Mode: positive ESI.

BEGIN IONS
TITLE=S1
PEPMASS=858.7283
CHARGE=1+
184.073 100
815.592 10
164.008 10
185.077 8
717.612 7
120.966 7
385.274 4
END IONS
[M+H]+ of PC O-42:1, C50H100NO7P (rule-based lipid annotation). Retention time: 64.6 min.
Fragment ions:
m/z 184.073 C5H15NO4P+
m/z 385.274 C25H37O3+
m/z 717.612 C42H86O6P+

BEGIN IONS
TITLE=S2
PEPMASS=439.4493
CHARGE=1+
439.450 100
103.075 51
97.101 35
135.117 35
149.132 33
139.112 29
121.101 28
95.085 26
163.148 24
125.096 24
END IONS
Composition C29H59O2+; not identified further. Class: Fatty Acyls. Estimated probability 0.95. Retention time: 64.9 min.
Fragment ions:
m/z 95.085 C7H11+
m/z 97.101 C7H13+
m/z 103.075 C5H11O2+
m/z 121.101 C9H13+
m/z 125.096 C8H13O+
m/z 135.117 C10H15+
m/z 139.112 C9H15O+
m/z 149.132 C11H17+
m/z 163.148 C12H19+
m/z 439.450 C29H59O2+ precursor

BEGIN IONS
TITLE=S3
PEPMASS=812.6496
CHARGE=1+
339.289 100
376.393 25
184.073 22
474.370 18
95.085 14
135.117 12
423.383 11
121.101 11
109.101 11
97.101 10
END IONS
C47H91NO7P+; most likely C47H90NO7P as [M+H]+. No structure assigned. Class: Glycerophospholipids. Estimated probability 0.97. Retention time: 65.1 min.
Fragment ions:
m/z 95.085 C7H11+
m/z 97.101 C7H13+
m/z 109.101 C8H13+
m/z 121.101 C9H13+
m/z 135.117 C10H15+
m/z 184.073 C5H15NO4P+
m/z 339.289 C21H39O3+
m/z 376.393 C26H50N+
m/z 423.383 C27H51O3+
m/z 474.370 C26H53NO4P+

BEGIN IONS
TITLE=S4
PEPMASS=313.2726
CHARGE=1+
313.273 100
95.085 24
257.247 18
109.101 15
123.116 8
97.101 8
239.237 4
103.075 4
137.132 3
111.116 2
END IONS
Composition C19H37O3+; not identified further. Class: Glycerolipids. Estimated probability 1.00. Retention time: 65.3 min.
Fragment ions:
m/z 95.085 C7H11+
m/z 97.101 C7H13+
m/z 103.075 C5H11O2+
m/z 109.101 C8H13+
m/z 111.116 C8H15+
m/z 123.116 C9H15+
m/z 137.132 C10H17+
m/z 239.237 C16H31O+ loss of C3H6O2
m/z 257.247 C16H33O2+ loss of C3H4O
m/z 313.273 C19H37O3+ precursor

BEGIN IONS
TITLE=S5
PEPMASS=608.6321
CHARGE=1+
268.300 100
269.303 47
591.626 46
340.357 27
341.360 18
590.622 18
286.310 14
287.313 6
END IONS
C40H82NO2+; most likely C40H81NO2 as [M+H]+. No structure assigned. Estimated probability 0.98. Retention time: 65.5 min.
Fragment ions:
m/z 268.300 C18H38N+
m/z 286.310 C18H40NO+
m/z 340.357 C22H46NO+
m/z 590.622 C40H80NO+ loss of H2O
Structure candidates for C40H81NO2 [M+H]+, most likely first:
N-[(2S,3R)-3-hydroxyoctadecan-2-yl]docosanamide, CCCCCCCCCCCCCCCCCCCCCC(=O)NC(C)C(O)CCCCCCCCCCCCCCC (0.22)
CCCCCCCCCCCCCCCCCCCCCC(=O)NC(CO)CCCCCCCCCCCCCCCC (in silico) (0.03)
something else (0.75)

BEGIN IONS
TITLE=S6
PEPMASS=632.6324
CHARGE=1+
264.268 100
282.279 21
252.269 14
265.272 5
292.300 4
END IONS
Level 3: Cer 18:1;O2/24:0 | C42H83NO3 | [M+H-H2O]+. Retention time: 65.5 min.
Fragment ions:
m/z 252.269 C17H34N+
m/z 264.268 C18H34N+
m/z 282.279 C18H36NO+
m/z 292.300 C20H38N+

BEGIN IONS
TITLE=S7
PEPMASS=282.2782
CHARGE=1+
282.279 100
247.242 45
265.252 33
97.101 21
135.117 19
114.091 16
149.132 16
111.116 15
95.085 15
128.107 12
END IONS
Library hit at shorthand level: FA 18:1 amide | C18H35NO | [M+H]+. Class: fatty acid amide. May be an in-source fragment of S6. Retention time: 65.6 min.
Fragment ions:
m/z 95.085 C7H11+
m/z 97.101 C7H13+
m/z 111.116 C8H15+
m/z 114.091 C6H12NO+
m/z 128.107 C7H14NO+
m/z 135.117 C10H15+
m/z 149.132 C11H17+
m/z 247.242 C18H31+ loss of H2O + NH3
m/z 265.252 C18H33O+ loss of NH3
m/z 282.279 C18H36NO+ precursor

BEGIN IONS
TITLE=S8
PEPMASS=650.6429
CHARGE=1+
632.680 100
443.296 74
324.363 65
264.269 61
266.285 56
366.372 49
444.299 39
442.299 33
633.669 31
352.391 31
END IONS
Level 3: Cer 18:1;O2/24:0 | C42H83NO3 | [M+H]+. Retention time: 65.6 min.
Fragment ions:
m/z 266.285 C18H36N+
m/z 324.363 C22H46N+
m/z 366.372 C24H48NO+

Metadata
Organism or sample type: Homo sapiens
Acquired on: LTQ Orbitrap Velos
Sample: time: 12 hours; material: Calu-3 2B4 cells; treatment: MERS-CoV delta16 mutant infection; method: lipidomics, positive mode
Study: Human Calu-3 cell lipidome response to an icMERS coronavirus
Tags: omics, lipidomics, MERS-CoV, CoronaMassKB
